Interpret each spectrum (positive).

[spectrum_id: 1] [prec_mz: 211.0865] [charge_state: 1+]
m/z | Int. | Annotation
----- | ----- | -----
83.0530 | 9 | 
84.9588 | 8 | 
113.9116 | 13 | 
114.0390 | 7 | 
115.0495 | 12 | 
118.0518 | 8 | 
129.0438 | 9 | C8H5N2+
141.0627 | 10 | 
142.0513 | 8 | 
143.0576 | 8 | 
144.0640 | 10 | 
156.0754 | 10 | 
161.9001 | 7 | 
165.0645 | 11 | 
168.0668 | 100 | C11H8N2+•
168.9150 | 12 | 
169.0699 | 34 | 
179.0576 | 11 | 
181.0690 | 9 | 
182.0849 | 8 | 
183.0920 | 42 | C12H11N2+
184.0894 | 20 | 
188.9317 | 8 | 
193.9317 | 8 | 
194.1117 | 9 | 
196.0617 | 28 | C12H8N2O+•
197.0696 | 14 | C12H9N2O+
211.0840 | 31 | C13H11N2O+ precursor
//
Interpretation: Likely formula C13H10N2O ([M+H]+, ion C13H11N2O+). RT = 2.4 min.
Possible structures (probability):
- 24% Pyocyanin, C[n+]1c2ccccc2nc2c([O-])cccc21 as [M+H]+
- 13% 1-Methoxyphenazine, COc1cccc2nc3ccccc3nc12 as [M+H]+
- 8% C[n+]1c2ccccc2nc2cc(O)ccc21 as [M]+
- 55% other

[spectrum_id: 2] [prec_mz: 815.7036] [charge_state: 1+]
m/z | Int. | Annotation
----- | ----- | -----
125.0687 | 7 | 
184.0728 | 100 | C5H15NO4P+
185.0741 | 11 | 
198.9966 | 9 | 
204.8975 | 8 | 
243.0827 | 8 | 
251.0909 | 8 | 
255.1261 | 8 | 
277.2361 | 8 | 
302.0515 | 8 | 
315.1915 | 9 | 
349.2397 | 9 | 
351.2589 | 8 | 
353.2608 | 7 | 
373.2231 | 8 | C18H34N2O4P+
404.6822 | 8 | 
440.3151 | 8 | 
479.2902 | 8 | 
481.2941 | 10 | 
485.2918 | 7 | 
547.2126 | 8 | 
577.2430 | 8 | 
593.4255 | 7 | 
629.5389 | 8 | C36H74N2O4P+
630.5329 | 7 | 
695.2914 | 10 | 
708.9224 | 9 | 
813.6596 | 8 | 
//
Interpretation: [M+H]+ of SM 42:1;O2, C47H95N2O6P (rule-based lipid annotation). RT = 8.5 min

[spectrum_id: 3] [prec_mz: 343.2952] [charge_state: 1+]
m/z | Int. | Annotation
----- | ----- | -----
81.0631 | 4 | 
85.0962 | 5 | 
95.0834 | 10 | 
105.0729 | 5 | 
109.1006 | 5 | C8H13+
136.9262 | 4 | 
152.9740 | 4 | 
168.8424 | 5 | 
172.0370 | 3 | 
183.1724 | 10 | 
183.8297 | 4 | 
185.0715 | 4 | 
194.1253 | 4 | 
195.0820 | 6 | 
209.1966 | 5 | 
213.1163 | 3 | 
220.1260 | 5 | 
225.0102 | 3 | 
231.1794 | 4 | 
240.2315 | 100 | C15H30NO+
241.2353 | 21 | 
241.2809 | 6 | 
242.2330 | 5 | 
242.2513 | 5 | 
242.9589 | 3 | 
247.9542 | 6 | 
315.2481 | 5 | 
//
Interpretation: Ion formula C19H39N2O3+; adduct and structure open. Likely class: Carboxylic acids and derivatives. RT = 5.5 min

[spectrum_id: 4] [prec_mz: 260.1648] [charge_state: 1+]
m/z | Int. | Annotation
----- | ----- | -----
104.0486 | 10 | C7H6N+
115.0709 | 10 | 
116.0453 | 7 | 
126.8381 | 9 | 
129.0687 | 7 | C10H9+
130.0620 | 8 | 
133.0809 | 7 | 
146.0609 | 11 | C9H8NO+
147.0663 | 19 | 
148.0361 | 9 | 
148.0918 | 9 | 
157.0156 | 7 | 
169.0365 | 7 | 
174.0639 | 10 | 
175.0625 | 100 | C10H9NO2+•
176.0645 | 17 | 
177.0744 | 7 | 
184.0699 | 7 | 
186.0507 | 9 | 
188.0710 | 8 | C11H10NO2+
189.0712 | 7 | 
190.0829 | 7 | 
200.1062 | 7 | C13H14NO+
202.0851 | 7 | C12H12NO2+
204.1049 | 7 | 
204.1418 | 10 | 
258.2318 | 7 | 
260.1653 | 41 | C16H22NO2+ precursor
//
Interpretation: Likely formula C16H21NO2 ([M+H]+, ion C16H22NO2+). Likely class: Quinolines and derivatives. RT = 8.8 min.
Possible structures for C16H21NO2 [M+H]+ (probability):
- 21% 2-heptyl-3-hydroxy-4(1H)-Quinolone, CCCCCCCc1nc2ccccc2c(O)c1O
- 79% other

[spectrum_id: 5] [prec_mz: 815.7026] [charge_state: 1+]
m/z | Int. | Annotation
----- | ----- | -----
80.0641 | 9 | 
104.1076 | 8 | C5H14NO+
125.0024 | 8 | 
177.1117 | 8 | 
183.8922 | 7 | 
184.0729 | 100 | C5H15NO4P+
185.0779 | 8 | 
202.0316 | 7 | 
207.9914 | 7 | 
227.2018 | 8 | C14H27O2+
279.1600 | 7 | 
313.1631 | 10 | 
326.0983 | 9 | 
331.1142 | 8 | 
355.1213 | 7 | 
442.3377 | 7 | 
458.2903 | 7 | 
463.3810 | 7 | 
502.3487 | 7 | 
504.4448 | 7 | 
512.4365 | 7 | 
560.5237 | 9 | 
561.5264 | 7 | C37H69O3+
629.5820 | 8 | 
648.0602 | 7 | 
709.3510 | 7 | 
726.5408 | 9 | 
815.6914 | 10 | C47H96N2O6P+ precursor
//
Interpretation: Fragments are those of a sphingomyelin. Mass fits SM 42:1;O2, C47H95N2O6P, as [M+H]+. RT = 9.0 min

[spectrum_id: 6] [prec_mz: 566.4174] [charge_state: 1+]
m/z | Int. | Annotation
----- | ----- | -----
83.0837 | 18 | 
101.0672 | 18 | 
140.0680 | 17 | 
165.1282 | 16 | C11H17O+
166.0619 | 18 | 
173.0345 | 23 | C7H10O3P+
181.1204 | 19 | 
199.0557 | 17 | 
202.1247 | 94 | 
220.1371 | 26 | 
221.1182 | 21 | C13H17O3+
230.1803 | 17 | 
242.2036 | 19 | 
248.1294 | 100 | C14H18NO3+
249.1371 | 47 | C14H19NO3+•
250.1722 | 18 | 
266.1403 | 69 | C14H20NO4+
267.1404 | 17 | 
268.1572 | 21 | 
271.3174 | 17 | 
301.1405 | 16 | 
378.2686 | 17 | 
413.2974 | 18 | 
425.3979 | 60 | C27H53O3+
427.4006 | 27 | 
518.5642 | 18 | 
564.4891 | 25 | 
564.6279 | 20 | 
//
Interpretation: Fragments are those of a lysophosphatidylethanolamine. Mass fits LPE 24:0, C29H60NO7P, as [M+H]+. RT = 10.1 min

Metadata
Species: Pseudomonas aeruginosa
Acquired on: maXis
This injection: treatment: no bicarbonate (control); strain: PA14
Dataset: Bicarbonate and Pseudomonas 3D
Keywords: 3D Microbial culture
Repository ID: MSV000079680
